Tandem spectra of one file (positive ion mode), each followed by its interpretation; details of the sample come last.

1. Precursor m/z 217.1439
79.0545:264 "C6H7+" | 81.0701:197 "C6H9+" | 85.1014:415 "C6H13+" | 93.0336:132 "C6H5O+" | 93.0700:440 "C7H9+" | 95.0856:611 "C7H11+" | 113.0962:999 "C7H13O+" | 115.0391:131 "C5H7O3+" | 121.1013:770 "C9H13+ (C2H8O4 lost)" | 139.1118:450 "C9H15O+ (C2H6O3 lost)" | 149.0963:176 "C10H13O+ (CH8O3 lost)" | 157.1224:248 "C9H17O2+ (C2H4O2 lost)" | 171.1169:131 | 199.1330:269 "C11H19O3+ (H2O lost)"
Result: C11H21O4+; most likely C11H20O4 as [M+H]+. No structure assigned. tR 7.1 min.

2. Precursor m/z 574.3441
115.0755:308 "C6H11O2+" | 117.0547:999 "C5H9O3+" | 161.0810:107 "C7H13O4+" | 574.3456:41 "C25H52NO13+ (precursor)"
Result: C25H52NO13+; most likely C25H48O13 as [M+NH4]+. No structure assigned. Class: Carboxylic acids and derivatives. tR 7.1 min.
Structure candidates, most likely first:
- C=COCCOCCOCCOCCOCCOCCOCCOCCOCCOCCOCC(=O)OC as [M+NH4]+ (0.42)
- CCCC(=O)OCCOCCOCCOCCOCCOCCOCCOCCOCCOCC(=O)OC as [M+NH4]+ (0.08)
- C=COCCOCCOCCOCCOCCOCCOCCOCCOCCOCCOCCC(=O)O as [M+NH4]+ (0.08)
- COC(=O)COCCOCCOCCOCCOCCOCCOCCOCCOCC(=O)OC(C)(C)C as [M+NH4]+ (0.04)
- COC(=O)COCCOCCOCCOCCOCCOCCOCCOCCOCCOCCOCCN as [M+H]+ (0.04)
- other (0.34)

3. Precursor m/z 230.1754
107.0858:112 "C8H11+" | 112.1121:57 "C7H14N+" | 119.0858:55 "C9H11+" | 125.0959:97 "C8H13O+" | 130.1232:72 "C7H16NO+" | 135.0807:112 "C9H11O+ (C3H13NO2 lost)" | 153.0914:119 "C9H13O2+ (C3H11NO lost)" | 170.1541:381 "C10H20NO+ (C2H4O2 lost)" | 174.1126:119 "C8H16NO3+ (C4H8 lost)" | 177.1277:98 "C12H17O+ (2 H2O + NH3 lost)" | 195.1384:182 "C12H19O2+ (H2O + NH3 lost)" | 198.1490:999 "C11H20NO2+ (CH4O lost)" | 212.2381:48 | 213.1489:63 "C12H21O3+ (NH3 lost)"
Result: Ion formula C12H24NO3+; adduct and structure open. tR 7.1 min.

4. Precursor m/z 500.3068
89.0598:64 "C4H9O2+" | 99.0442:45 "C5H7O2+" | 117.0547:999 "C5H9O3+" | 133.0860:43 "C6H13O3+" | 139.1119:31 | 161.0812:101 "C7H13O4+" | 183.1382:108 "C11H19O2+"
Result: C22H46NO11+; most likely C22H42O11 as [M+NH4]+. No structure assigned. tR 7.1 min.

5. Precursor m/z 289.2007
79.0543:166 "C6H7+" | 81.0699:164 "C6H9+" | 95.0854:220 "C7H11+" | 97.0647:149 "C6H9O+" | 99.0803:178 "C6H11O+" | 113.0959:178 "C7H13O+" | 129.0544:211 "C6H9O3+" | 137.0596:156 "C8H9O2+" | 155.1065:178 "C9H15O2+" | 175.1480:191 "C13H19+" | 179.1428:140 "C12H19O+" | 193.1585:921 "C13H21O+ (C2H8O4 lost)" | 221.1535:999 "C14H21O2+ (CH8O3 lost)" | 239.1639:327 "C14H23O3+ (CH6O2 lost)"
Result: C15H29O5+; most likely C15H28O5 as [M+H]+. No structure assigned. tR 7.1 min.

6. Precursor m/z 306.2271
81.0701:66 "C6H9+" | 85.1013:72 "C6H13+" | 95.0856:86 "C7H11+" | 99.0805:90 "C6H11O+" | 113.0961:118 "C7H13O+" | 129.0546:131 "C6H9O3+" | 137.0598:84 "C8H9O2+" | 155.1067:115 "C9H15O2+" | 175.1483:108 "C13H19+" | 179.1431:72 "C12H19O+" | 193.1588:539 "C13H21O+" | 221.1538:999 "C14H21O2+ (CH11NO3 lost)" | 239.1643:594 "C14H23O3+ (CH9NO2 lost)" | 253.1798:128 "C15H25O3+ (2 H2O + NH3 lost)"
Result: C15H32NO5+; most likely C15H28O5 as [M+NH4]+. No structure assigned. tR 7.2 min.

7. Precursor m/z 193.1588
79.0545:999 "C6H7+" | 85.0286:107 | 91.0543:127 "C7H7+" | 95.0857:118 "C7H11+ (C6H10O lost)" | 99.0806:166 "C6H11O+ (C7H10 lost)" | 105.0700:197 "C8H9+ (C5H12O lost)" | 109.1013:139 "C8H13+ (C5H8O lost)" | 119.0857:260 "C9H11+ (C4H10O lost)" | 123.0806:99 "C8H11O+ (C5H10 lost)" | 133.0650:101 | 133.1013:212 "C10H13+ (C3H8O lost)" | 147.1170:91 "C11H15+ (C2H6O lost)" | 175.1483:331 "C13H19+ (H2O lost)" | 193.1589:809 "C13H21O+ (precursor)"
Result: Ion formula C13H21O+; adduct and structure open. tR 7.2 min.

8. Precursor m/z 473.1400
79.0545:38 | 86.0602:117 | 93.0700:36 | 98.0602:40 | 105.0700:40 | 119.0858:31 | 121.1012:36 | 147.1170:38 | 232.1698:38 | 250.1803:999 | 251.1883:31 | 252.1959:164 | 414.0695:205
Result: No annotation. tR 7.2 min.

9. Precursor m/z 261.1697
81.0337:464 "C5H5O+" | 95.0856:263 "C7H11+" | 99.0441:531 "C5H7O2+" | 113.0962:277 "C7H13O+" | 127.0390:340 "C6H7O3+" | 133.1012:670 "C10H13+" | 141.1274:466 "C9H17O+" | 147.1170:206 "C11H15+" | 151.1119:672 "C10H15O+" | 165.1276:999 "C11H17O+ (C2H8O4 lost)" | 169.1225:421 "C10H17O2+ (C3H8O3 lost)" | 179.1067:298 "C11H15O2+ (C2H10O3 lost)" | 211.1330:636 "C12H19O3+ (CH6O2 lost)" | 225.1487:225 "C13H21O3+ (2 H2O lost)"
Result: C13H25O5+; most likely C13H24O5 as [M+H]+. No structure assigned. tR 7.2 min.

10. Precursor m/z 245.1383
83.0494:269 "C5H7O+" | 95.0856:117 "C7H11+" | 101.0598:516 "C5H9O2+" | 111.0442:999 "C6H7O2+" | 121.1013:122 "C9H13+" | 125.0964:152 "C8H13O+" | 129.0548:597 "C6H9O3+" | 135.0803:125 "C9H11O+" | 147.0650:138 "C6H11O4+ (C6H10O lost)" | 153.0912:362 "C9H13O2+ (C3H8O3 lost)" | 169.0863:179 "C9H13O3+ (C3H8O2 lost)" | 181.0862:197 "C10H13O3+ (C2H8O2 lost)" | 187.0968:290 "C9H15O4+ (C3H6O lost)" | 245.1379:834 "C12H21O5+ (precursor)"
Result: Ion formula C12H21O5+; adduct and structure open. tR 7.2 min.

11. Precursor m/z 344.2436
81.0701:37 "C6H9+" | 83.0857:147 "C6H11+" | 93.0700:36 "C7H9+" | 97.1012:41 "C7H13+" | 101.0234:247 "C4H5O3+" | 107.0856:36 "C8H11+" | 132.1020:77 "C6H14NO2+" | 149.1327:54 "C11H17+" | 167.1433:286 "C11H19O+" | 173.0446:314 "C7H9O5+" | 178.1077:72 "C7H16NO4+" | 185.1537:50 "C11H21O2+" | 285.1696:824 "C15H25O5+ (C3H9N lost)" | 344.2434:999 "C18H34NO5+ (precursor)"
Result: Ion formula C18H34NO5+; adduct and structure open. tR 7.2 min.

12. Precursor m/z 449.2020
83.0494:185 "C5H7O+" | 87.0442:653 "C4H7O2+" | 101.0599:225 "C5H9O2+" | 111.0442:661 "C6H7O2+" | 129.0548:349 "C6H9O3+" | 155.0704:904 "C8H11O3+" | 169.0865:271 "C9H13O3+" | 173.0815:299 "C8H13O4+" | 187.0969:614 "C9H15O4+" | 191.0916:167 "C8H15O5+" | 227.1273:210 "C12H19O4+" | 245.1385:999 "C12H21O5+" | 373.1884:202 | 431.2298:358
Result: C20H33O11+; most likely C20H32O11 as [M+H]+. No structure assigned. tR 7.2 min.
Structure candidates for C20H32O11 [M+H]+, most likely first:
- CC(O)CC(=O)OC(C)CC(=O)OC(C)CC(=O)OC(C)CC(=O)OC(C)CC(=O)O (0.27)
- other (0.73)

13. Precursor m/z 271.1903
81.0701:101 "C6H9+" | 83.0493:68 "C5H7O+" | 85.1013:803 "C6H13+" | 95.0856:160 "C7H11+" | 97.0649:68 "C6H9O+" | 111.0441:426 "C6H7O2+" | 113.0961:999 "C7H13O+" | 115.0754:125 "C6H11O2+" | 127.0754:246 "C7H11O2+" | 129.0547:159 "C6H9O3+" | 155.1067:462 "C9H15O2+" | 193.1588:163 "C13H21O+ (C2H6O3 lost)" | 221.1538:413 "C14H21O2+ (CH6O2 lost)" | 239.1643:104 "C14H23O3+ (CH4O lost)"
Result: C15H27O4+; most likely C15H26O4 as [M+H]+. No structure assigned. tR 7.3 min.

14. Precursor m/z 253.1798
95.0857:134 "C7H11+" | 99.0806:208 | 105.0700:135 "C8H9+" | 109.1014:120 "C8H13+" | 113.0962:118 "C7H13O+" | 119.0857:195 "C9H11+" | 123.0805:170 "C8H11O+" | 133.1013:154 "C10H13+" | 137.0961:151 "C9H13O+" | 175.1484:140 "C13H19+ (C2H6O3 lost)" | 177.1276:457 "C12H17O+ (C3H8O2 lost)" | 193.1589:426 "C13H21O+ (C2H4O2 lost)" | 221.1540:999 "C14H21O2+ (CH4O lost)" | 253.1784:533 "C15H25O3+ (precursor)"
Result: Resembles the [M+H]+ spectrum of Methyl jasmonate (CCC=CCC1C(=O)CCC1CC(=O)OC, m/z 225.1485); the precursor differs by +C2H4. (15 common, 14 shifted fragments) That gives C15H24O3 ([M+H]+). The formula is firmer than the structure. tR 7.3 min.

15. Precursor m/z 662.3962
87.0444:56 "C4H7O2+" | 89.0597:115 "C4H9O2+" | 115.0755:363 "C6H11O2+" | 117.0547:999 "C5H9O3+" | 127.0755:49 "C7H11O2+" | 133.0859:72 "C6H13O3+" | 143.1071:78 "C8H15O2+" | 161.0812:107 "C7H13O4+" | 662.3912:47 "C29H60NO15+ (precursor)"
Result: C29H60NO15+; most likely C29H56O15 as [M+NH4]+. No structure assigned. tR 7.3 min.
Structure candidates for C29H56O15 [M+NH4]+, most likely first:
- C=COCCOCCOCCOCCOCCOCCOCCOCCOCCOCCOCCOCCOCC(=O)OC (0.37)
- C=COCCOCCOCCOCCOCCOCCOCCOCCOCCOCCOCCOCCOCCC(=O)O (0.12)
- other (0.51)

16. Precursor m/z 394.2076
83.0494:150 "C5H7O+" | 97.0650:112 "C6H9O+" | 101.0598:208 "C5H9O2+" | 105.0700:49 "C8H9+" | 111.0442:925 "C6H7O2+" | 115.0755:362 "C6H11O2+" | 129.0548:416 "C6H9O3+" | 143.0704:379 "C7H11O3+" | 157.1017:48 "C12H13+" | 161.0811:292 "C7H13O4+" | 185.0811:295 "C9H13O4+" | 217.1074:845 "C10H17O5+" | 359.1713:999 "C17H27O8+ (H2O + NH3 lost)" | 377.1568:68
Result: C17H32NO9+; most likely C17H28O9 as [M+NH4]+. No structure assigned. tR 7.3 min.

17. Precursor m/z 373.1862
83.0493:182 "C5H7O+" | 85.0287:40 | 95.0856:72 "C7H11+" | 101.0599:246 "C5H9O2+" | 111.0442:672 "C6H7O2+" | 123.0806:45 "C8H11O+" | 129.0547:322 "C6H9O3+" | 141.0906:40 | 147.0653:88 "C6H11O4+" | 169.0862:177 "C9H13O3+" | 187.0967:999 "C9H15O4+" | 227.1268:93 | 327.1593:38 | 373.1879:192 "C18H29O8+ (precursor)"
Result: Ion formula C18H29O8+; adduct and structure open. tR 7.3 min.

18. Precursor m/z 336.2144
83.0494:239 "C5H7O+" | 100.1122:125 "C6H14N+" | 101.0598:540 "C5H9O2+" | 115.0388:32 | 119.0704:41 "C5H11O3+" | 183.1019:41 "C10H15O3+" | 201.1118:54 "C10H17O4+" | 203.1410:144 "C12H20NaO+" | 233.1517:143 "C13H22NaO2+" | 249.1463:999 "C13H22NaO3+ (C4H9NO lost)" | 277.1409:173 "C14H22NaO4+ (C3H9N lost)" | 301.1437:32 | 319.1537:67 | 336.2151:910 "C17H31NNaO4+ (precursor)"
Result: Ion formula C17H31NNaO4+; adduct and structure open. Another ion of the same compound would help confirm this. tR 7.3 min.

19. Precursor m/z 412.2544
97.0649:47 "C6H9O+" | 117.0547:999 "C5H9O3+" | 129.0911:294 "C7H13O2+" | 141.0911:111 "C8H13O2+" | 161.0811:143 "C7H13O4+" | 317.1390:31 | 331.1541:31 | 349.1650:31 | 363.1434:41 | 377.1597:46 | 377.1976:31 | 395.1663:35
Result: C18H38NO9+; most likely C18H34O9 as [M+NH4]+. No structure assigned. tR 7.3 min.

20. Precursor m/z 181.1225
79.0545:121 "C6H7+" | 93.0700:297 "C7H9+ (C4H8O2 lost)" | 95.0856:105 "C7H11+ (C4H6O2 lost)" | 107.0856:871 "C8H11+ (C3H6O2 lost)" | 111.0442:229 "C6H7O2+ (C5H10 lost)" | 121.0650:189 "C8H9O+ (C3H8O lost)" | 121.1013:830 "C9H13+ (C2H4O2 lost)" | 125.0598:397 "C7H9O2+ (C4H8 lost)" | 135.0805:132 "C9H11O+ (C2H6O lost)" | 135.1170:189 "C10H15+ (CH2O2 lost)" | 145.1012:149 "C11H13+ (2 H2O lost)" | 149.0963:152 "C10H13O+ (CH4O lost)" | 163.1120:285 "C11H15O+ (H2O lost)" | 181.1223:999 "C11H17O2+ (precursor)"
Result: Ion formula C11H17O2+; adduct and structure open. tR 7.4 min.

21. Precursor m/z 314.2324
83.0857:31 | 85.0286:34 | 143.0340:228 "C6H7O4+" | 153.1275:40 "C10H17O+" | 162.1126:999 "C7H16NO3+" | 255.1592:562 "C14H23O4+ (C3H9N lost)" | 314.2318:357 "C17H32NO4+ (precursor)"
Result: Ion formula C17H32NO4+; adduct and structure open. Class: Fatty Acyls. tR 7.4 min.

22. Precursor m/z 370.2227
187.1120:72 "C13H15O+" | 205.1226:129 "C13H17O2+" | 215.1071:52 | 233.1176:143 | 251.1281:115 "C14H19O4+" | 289.1797:35 | 307.1539:34 | 317.1750:46 "C19H25O4+ (2 H2O + NH3 lost)" | 335.1525:44 | 335.1855:999 "C19H27O5+ (H2O + NH3 lost)" | 353.1587:50 | 353.1964:112 "C19H29O6+ (NH3 lost)" | 370.2231:54 "C19H32NO6+ (precursor)"
Result: C19H32NO6+; most likely C19H28O6 as [M+NH4]+. No structure assigned. tR 7.4 min.

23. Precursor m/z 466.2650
83.0493:85 "C5H7O+" | 95.0856:37 | 101.0598:164 "C5H9O2+" | 111.0442:522 "C6H7O2+" | 123.0806:38 | 129.0547:242 "C6H9O3+" | 147.0654:67 "C6H11O4+" | 169.0862:213 "C9H13O3+" | 187.0967:684 "C9H15O4+" | 227.1278:163 "C12H19O4+" | 245.1385:999 "C12H21O5+" | 373.1863:369 "C18H29O8+ (C3H11NO2 lost)" | 431.2284:555 "C21H35O9+ (H2O + NH3 lost)"
Result: C21H40NO10+; most likely C21H36O10 as [M+NH4]+. No structure assigned. tR 7.4 min.

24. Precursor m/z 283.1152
83.0493:20 "C5H7O+" | 101.0598:76 "C5H9O2+" | 111.0442:108 "C6H7O2+" | 129.0547:97 "C6H9O3+" | 147.0654:20 "C6H11O4+" | 183.0630:94 "C7H12NaO4+" | 187.0965:29 "C9H15O4+ (C3H5NaO2 lost)" | 191.1068:14 "C12H15O2+ (H5NaO4 lost)" | 225.0707:15 | 227.0913:16 "C11H15O5+ (CH5NaO lost)" | 251.1273:17 | 265.1016:66 | 265.1420:15 | 283.1152:999 "C12H20NaO6+ (precursor)"
Result: Ion formula C12H20NaO6+; adduct and structure open. Another ion of the same compound would help confirm this. tR 7.4 min.

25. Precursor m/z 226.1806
81.0701:16 | 83.0856:18 | 95.0856:15 | 110.0966:39 "C7H12N+" | 125.0962:15 | 138.0913:35 "C8H12NO+ (C5H12O lost)" | 180.1749:131 "C12H22N+ (CH2O2 lost)" | 198.1852:21 "C12H24NO+ (CO lost)" | 208.1699:483 "C13H22NO+ (H2O lost)" | 226.1804:999 "C13H24NO2+ (precursor)"
Result: C13H24NO2+; most likely C13H23NO2 as [M+H]+. No structure assigned. tR 7.5 min.

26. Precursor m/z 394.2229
87.0442:93 "C4H7O2+" | 91.0544:45 "C7H7+" | 101.0599:70 "C5H9O2+" | 119.0494:695 "C8H7O+" | 119.0702:47 "C5H11O3+" | 131.0493:74 "C9H7O+" | 149.0600:168 "C9H9O2+" | 155.0706:92 "C8H11O3+" | 161.0964:999 "C11H13O+" | 173.0964:63 "C12H13O+" | 191.1069:228 "C12H15O2+" | 201.1115:49 "C10H17O4+" | 209.1175:315 "C12H17O3+" | 359.1815:51
Result: C21H32NO6+; most likely C21H28O6 as [M+NH4]+. No structure assigned. Class: Benzene and substituted derivatives. tR 7.5 min.
Structure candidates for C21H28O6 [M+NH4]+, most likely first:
- Bisphenol A bis(2,3-dihydroxypropyl) ether, CC(C)(c1ccc(OCC(O)CO)cc1)c1ccc(OCC(O)CO)cc1 (0.32)
- CC(C)(c1ccccc1OCC(O)CO)c1ccccc1OCC(O)CO (0.04)
- other (0.64)

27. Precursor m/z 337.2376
97.0285:201 "C5H5O2+" | 137.0599:73 "C8H9O2+" | 151.0755:235 "C9H11O2+" | 175.1119:68 "C12H15O+" | 189.1276:95 "C13H17O+" | 207.1382:103 "C13H19O2+" | 217.1229:62 | 231.1377:65 | 235.1331:638 "C14H19O3+" | 291.1589:62 | 305.1745:72 | 319.1538:85 | 319.2272:256 "C20H31O3+ (H2O lost)" | 337.2377:999 "C20H33O4+ (precursor)"
Result: Ion formula C20H33O4+; adduct and structure open. tR 7.5 min.

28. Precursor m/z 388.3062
85.0286:224 "C4H5O2+" | 99.0442:999 "C5H7O2+" | 329.2329:39 | 388.3067:514 "C21H42NO5+ (precursor)"
Result: Ion formula C21H42NO5+; adduct and structure open. tR 7.5 min.

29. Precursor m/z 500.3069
89.0598:33 | 97.0649:64 "C6H9O+" | 101.0599:34 | 117.0547:999 "C5H9O3+" | 129.0911:351 "C7H13O2+" | 141.0911:142 "C8H13O2+" | 155.1069:36 | 161.0811:100 "C7H13O4+" | 500.3047:45 "C22H46NO11+ (precursor)"
Result: C22H46NO11+; most likely C22H42O11 as [M+NH4]+. No structure assigned. Class: Carboxylic acids and derivatives. tR 7.5 min.

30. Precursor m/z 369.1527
81.0701:23 "C6H9+" | 95.0492:24 "C6H7O+" | 101.0598:23 "C5H9O2+" | 111.0441:83 "C6H7O2+" | 129.0548:33 "C6H9O3+" | 151.1118:32 "C10H15O+" | 169.0473:91 "C6H10NaO4+" | 183.0630:273 "C7H12NaO4+" | 187.0966:112 "C9H15O4+" | 201.1121:105 "C10H17O4+" | 209.0787:69 "C9H14NaO4+" | 223.0943:99 "C10H16NaO4+" | 277.2161:152 | 369.1523:999 "C16H26NaO8+ (precursor)"
Result: C16H26NaO8+; most likely C16H26O8 as [M+Na]+. No structure assigned. Class: Carboxylic acids and derivatives. tR 7.5 min.

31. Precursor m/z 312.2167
81.0700:38 "C6H9+" | 83.0857:43 "C6H11+" | 93.0699:70 "C7H9+" | 95.0855:291 "C7H11+" | 102.0550:309 "C4H8NO2+" | 107.0855:68 "C8H11+" | 109.1012:106 "C8H13+" | 135.1168:58 "C10H15+" | 142.0863:100 "C7H12NO2+" | 153.1275:403 "C10H17O+" | 160.0969:136 "C7H14NO3+" | 266.2113:56 "C16H28NO2+ (CH2O2 lost)" | 284.2217:37 "C16H30NO3+ (CO lost)" | 312.2166:999 "C17H30NO4+ (precursor)"
Result: Ion formula C17H30NO4+; adduct and structure open. tR 7.5 min.

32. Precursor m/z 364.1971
83.0493:33 | 101.0598:86 "C5H9O2+" | 111.0441:280 "C6H7O2+" | 115.0754:44 "C6H11O2+" | 129.0547:130 "C6H9O3+" | 143.0704:61 "C7H11O3+" | 161.0811:42 "C7H13O4+" | 169.0862:30 | 187.0966:999 "C9H15O4+" | 201.1122:555 "C10H17O4+"
Result: C16H30NO8+; most likely C16H26O8 as [M+NH4]+. No structure assigned. Class: Carboxylic acids and derivatives. tR 7.5 min.

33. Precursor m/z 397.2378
119.0856:71 "C9H11+" | 131.0856:63 "C10H11+" | 133.1012:55 "C10H13+" | 145.1013:79 "C11H13+" | 151.0755:133 "C9H11O2+" | 159.0807:79 "C11H11O+" | 165.0912:78 "C10H13O2+" | 171.1170:170 "C13H15+" | 177.0912:55 "C11H13O2+" | 199.1119:104 "C14H15O+" | 217.1226:69 "C14H17O2+" | 242.1303:55 "C16H18O2+•" | 379.2270:59 "C25H31O3+ (H2O lost)" | 397.2379:999 "C25H33O4+ (precursor)"
Result: Ion formula C25H33O4+; adduct and structure open. tR 7.5 min.

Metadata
Source given for the study: environmental samples
Acquired on: Q Exactive
Preparation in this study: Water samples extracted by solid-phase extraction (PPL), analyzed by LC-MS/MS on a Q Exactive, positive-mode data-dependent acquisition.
Extract: solid-phase extraction (PPL)
Material: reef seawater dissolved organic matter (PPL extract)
Setting: coral reef, Moorea
Project: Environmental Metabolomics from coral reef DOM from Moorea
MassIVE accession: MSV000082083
